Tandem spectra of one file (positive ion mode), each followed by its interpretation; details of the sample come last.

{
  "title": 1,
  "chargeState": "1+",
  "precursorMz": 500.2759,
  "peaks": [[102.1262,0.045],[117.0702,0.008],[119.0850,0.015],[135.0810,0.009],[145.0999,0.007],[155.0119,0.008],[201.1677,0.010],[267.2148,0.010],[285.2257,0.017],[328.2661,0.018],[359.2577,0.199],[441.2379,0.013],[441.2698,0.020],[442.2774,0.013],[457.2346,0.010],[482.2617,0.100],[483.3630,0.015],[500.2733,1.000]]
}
The ion is C25H43NO7P+. Confidence 0.96. RT 1.1 min.
Peaks: 119.0850 C9H11+; 135.0810 C9H11O+; 359.2577 C23H35O3+; 441.2379 C23H38O6P+; 457.2346 C23H38O7P+; 500.2733 C25H43NO7P+ (precursor)

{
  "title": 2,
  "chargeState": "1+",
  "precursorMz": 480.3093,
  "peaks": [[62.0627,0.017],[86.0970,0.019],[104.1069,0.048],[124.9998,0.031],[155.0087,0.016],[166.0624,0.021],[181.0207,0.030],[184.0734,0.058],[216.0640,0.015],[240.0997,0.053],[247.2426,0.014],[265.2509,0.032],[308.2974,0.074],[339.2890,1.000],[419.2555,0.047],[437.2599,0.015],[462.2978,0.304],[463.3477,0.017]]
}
The ion is C23H47NO7P+. Confidence 1.00. RT 1.9 min.
Peaks: 104.1069 C5H14NO+; 184.0734 C5H15NO4P+; 240.0997 C8H19NO5P+; 339.2890 C21H39O3+; 419.2555 C21H40O6P+; 462.2978 C23H45NO6P+

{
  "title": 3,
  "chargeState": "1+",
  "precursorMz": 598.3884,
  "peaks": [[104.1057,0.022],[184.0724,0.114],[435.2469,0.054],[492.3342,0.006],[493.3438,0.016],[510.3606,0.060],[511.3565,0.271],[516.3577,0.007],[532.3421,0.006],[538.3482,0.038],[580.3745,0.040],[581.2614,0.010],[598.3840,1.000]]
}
[M+H]+ of LPC 24:5, C32H56NO7P (rule-based lipid annotation). The chain is known only by its carbons and double bonds. RT 2.0 min.
Peaks: 184.0724 C5H15NO4P+; 493.3438 C29H50O4P+; 510.3606 C32H48NO4+; 511.3565 C29H52O5P+; 580.3745 C32H55NO6P+; 598.3840 C32H57NO7P+ (precursor)

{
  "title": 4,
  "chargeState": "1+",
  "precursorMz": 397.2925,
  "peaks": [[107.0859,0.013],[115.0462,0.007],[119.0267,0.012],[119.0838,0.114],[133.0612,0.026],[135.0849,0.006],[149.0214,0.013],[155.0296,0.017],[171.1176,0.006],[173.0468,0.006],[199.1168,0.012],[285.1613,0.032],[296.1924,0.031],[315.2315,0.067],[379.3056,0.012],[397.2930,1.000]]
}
Ion C21H42NaO5+, likely [M+Na]+ of C21H42O5; structure open. Another ion of the same compound would help confirm this. Confidence 0.92. RT 2.6 min.
Peaks: 107.0859 C8H11+; 171.1176 C13H15+; 397.2930 C21H42NaO5+ (precursor)

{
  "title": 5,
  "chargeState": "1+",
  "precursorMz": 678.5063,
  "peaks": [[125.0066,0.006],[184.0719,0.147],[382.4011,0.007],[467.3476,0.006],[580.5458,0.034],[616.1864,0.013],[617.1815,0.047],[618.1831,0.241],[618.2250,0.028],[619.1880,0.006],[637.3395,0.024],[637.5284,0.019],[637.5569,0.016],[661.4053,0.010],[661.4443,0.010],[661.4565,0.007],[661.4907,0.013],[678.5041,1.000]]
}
[M+H]+ of PC 28:0, C36H72NO8P (rule-based lipid annotation). RT 5.3 min.
Peaks: 184.0719 C5H15NO4P+; 678.5041 C36H73NO8P+ (precursor)

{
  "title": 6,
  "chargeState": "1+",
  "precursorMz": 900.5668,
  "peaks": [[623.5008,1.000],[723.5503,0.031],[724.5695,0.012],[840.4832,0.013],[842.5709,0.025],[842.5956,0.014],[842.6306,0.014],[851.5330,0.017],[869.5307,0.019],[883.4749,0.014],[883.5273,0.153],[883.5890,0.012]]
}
Ion C47H83NO13P+, likely [M+NH4]+ of C47H79O13P; structure open. Confidence 0.98. RT 5.4 min.
Peaks: 883.5273 C47H80O13P+

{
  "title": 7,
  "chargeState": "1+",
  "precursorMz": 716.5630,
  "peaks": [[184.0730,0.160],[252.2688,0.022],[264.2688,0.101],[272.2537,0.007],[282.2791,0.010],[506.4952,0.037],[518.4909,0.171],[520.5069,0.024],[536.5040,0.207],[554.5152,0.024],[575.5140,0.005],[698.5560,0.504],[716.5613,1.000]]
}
Formula only (level 4): C40H77NO9, [M+H]+. RT 6.0 min.
Peaks: 184.0730 C9H12O4+•; 252.2688 C17H34N+; 264.2688 C18H34N+; 506.4952 C33H64NO2+; 518.4909 C34H64NO2+; 520.5069 C34H66NO2+; 536.5040 C34H66NO3+; 554.5152 C34H68NO4+; 698.5560 C40H76NO8+; 716.5613 C40H78NO9+ (precursor)

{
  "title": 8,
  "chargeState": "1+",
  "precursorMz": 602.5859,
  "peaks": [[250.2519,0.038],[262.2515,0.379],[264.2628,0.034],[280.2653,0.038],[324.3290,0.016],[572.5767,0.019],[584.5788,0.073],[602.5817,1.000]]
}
The ion is C40H76NO2+. Confidence 1.00. RT 8.2 min.
Peaks: 250.2519 C17H32N+; 262.2515 C18H32N+; 280.2653 C18H34NO+; 572.5767 C39H74NO+; 584.5788 C40H74NO+; 602.5817 C40H76NO2+ (precursor)

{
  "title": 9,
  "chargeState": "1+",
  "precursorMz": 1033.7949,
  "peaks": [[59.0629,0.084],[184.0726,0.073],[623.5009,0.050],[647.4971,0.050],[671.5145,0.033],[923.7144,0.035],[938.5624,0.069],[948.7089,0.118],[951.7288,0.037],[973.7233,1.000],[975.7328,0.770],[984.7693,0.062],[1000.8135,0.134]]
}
The ion is C67H105N2O6+. Another ion of the same compound would help confirm this. Confidence 0.97. RT 9.9 min.
Peaks: 948.7089 C62H94NO6+; 973.7233 C65H97O6+; 975.7328 C64H97NO6+•

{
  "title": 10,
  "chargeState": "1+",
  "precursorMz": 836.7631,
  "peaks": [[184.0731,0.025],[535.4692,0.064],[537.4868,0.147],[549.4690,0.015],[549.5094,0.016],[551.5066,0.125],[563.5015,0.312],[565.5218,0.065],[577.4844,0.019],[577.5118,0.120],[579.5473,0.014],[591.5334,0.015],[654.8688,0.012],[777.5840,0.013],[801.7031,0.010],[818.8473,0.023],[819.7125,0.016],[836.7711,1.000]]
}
Ion C52H102NO6+, likely [M+NH4]+ of C52H98O6; structure open. Confidence 0.97. RT 10.6 min.
Peaks: 535.4692 C34H63O4+; 537.4868 C34H65O4+; 551.5066 C35H67O4+; 563.5015 C36H67O4+; 565.5218 C36H69O4+; 591.5334 C38H71O4+; 836.7711 C52H102NO6+ (precursor)

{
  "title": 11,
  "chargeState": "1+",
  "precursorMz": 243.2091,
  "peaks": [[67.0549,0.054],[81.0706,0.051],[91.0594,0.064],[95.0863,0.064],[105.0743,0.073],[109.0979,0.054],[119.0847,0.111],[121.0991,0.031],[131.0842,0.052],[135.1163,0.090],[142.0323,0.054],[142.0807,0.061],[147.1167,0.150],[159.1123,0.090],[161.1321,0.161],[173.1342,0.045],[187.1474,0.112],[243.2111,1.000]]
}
The ion is C18H27+. Confidence 0.95. RT 10.6 min.
Chance of each structure: CC12CCC3C4CCC(O)CC4CCC3C1CCC2O as [M+H-2H2O]+: 0.11; CC12CCC3C4CCCC=C4CCC3C1CCC2O as [M+H-H2O]+: 0.07; CC12CC=C3C4=C(CCCC4)CCC3C1CCC2 as [M+H]+: 0.07; other: 0.75
Peaks: 67.0549 C5H7+; 81.0706 C6H9+; 95.0863 C7H11+; 119.0847 C9H11+; 135.1163 C10H15+; 147.1167 C11H15+; 161.1321 C12H17+; 187.1474 C14H19+; 243.2111 C18H27+ (precursor)

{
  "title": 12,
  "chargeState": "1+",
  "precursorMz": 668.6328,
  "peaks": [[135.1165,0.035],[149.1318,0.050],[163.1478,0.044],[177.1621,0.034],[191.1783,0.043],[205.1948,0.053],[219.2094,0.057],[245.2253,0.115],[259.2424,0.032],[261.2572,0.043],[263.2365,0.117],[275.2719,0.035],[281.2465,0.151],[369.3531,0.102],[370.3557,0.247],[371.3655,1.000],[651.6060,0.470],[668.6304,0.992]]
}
Ion C45H82NO2+, likely [M+NH4]+ of C45H78O2; structure open. Class: Steroids and steroid derivatives. Confidence 0.95. RT 10.9 min.
Chance of each structure for C45H78O2 [M+NH4]+: CCCCCC=CCC=CCCCCCCCC(=O)OC1CCC2(C)C(CCC3C2CCC2(C)C(C(C)CCCC(C)C)CCC32)C1: 0.43; CCCCCC=CCC=CCCCCCCCC(=O)OCC(C)CCCC(C)C1CCC2C3CCC4CCCCC4(C)C3CCC12C: 0.11; CCCCCC=CCC=CCCCCCCCC(=O)OC1CCCC2CCC3C4CCC(C(C)CCCC(C)C)C4(C)CCC3C21C: 0.03; CCC=CCCC=CCCCCCCCCCC(=O)OC1CCC2C(CCC3C2CCC2C(C(C)CCC(CC)C(C)C)CCC23)C1: 0.03; other: 0.40
Peaks: 149.1318 C11H17+; 163.1478 C12H19+; 191.1783 C14H23+; 205.1948 C15H25+; 219.2094 C16H27+; 245.2253 C18H29+; 261.2572 C19H33+; 263.2365 C18H31O+; 281.2465 C18H33O2+; 369.3531 C27H45+; 371.3655 C27H47+; 651.6060 C45H79O2+; 668.6304 C45H82NO2+ (precursor)

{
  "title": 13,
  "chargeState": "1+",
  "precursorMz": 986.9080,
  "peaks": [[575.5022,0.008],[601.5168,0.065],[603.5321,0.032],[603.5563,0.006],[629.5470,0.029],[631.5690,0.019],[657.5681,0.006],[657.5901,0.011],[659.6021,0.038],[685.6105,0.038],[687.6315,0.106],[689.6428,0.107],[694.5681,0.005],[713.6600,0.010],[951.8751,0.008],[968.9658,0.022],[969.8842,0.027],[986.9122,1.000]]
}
The ion is C63H120NO6+. Confidence 1.00. RT 11.4 min.
Peaks: 575.5022 C37H67O4+; 601.5168 C39H69O4+; 603.5321 C39H71O4+; 603.5563 C36H75O6+; 629.5470 C41H73O4+; 631.5690 C41H75O4+; 685.6105 C45H81O4+; 687.6315 C45H83O4+; 689.6428 C45H85O4+; 713.6600 C44H89O6+; 951.8751 C63H115O5+; 969.8842 C63H117O6+; 986.9122 C63H120NO6+ (precursor)

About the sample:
Sample origin: Mus musculus
Run details: material: plasma; time: 16 weeks of age; treatment: high-fat diet; strain: C57BL/6
Title: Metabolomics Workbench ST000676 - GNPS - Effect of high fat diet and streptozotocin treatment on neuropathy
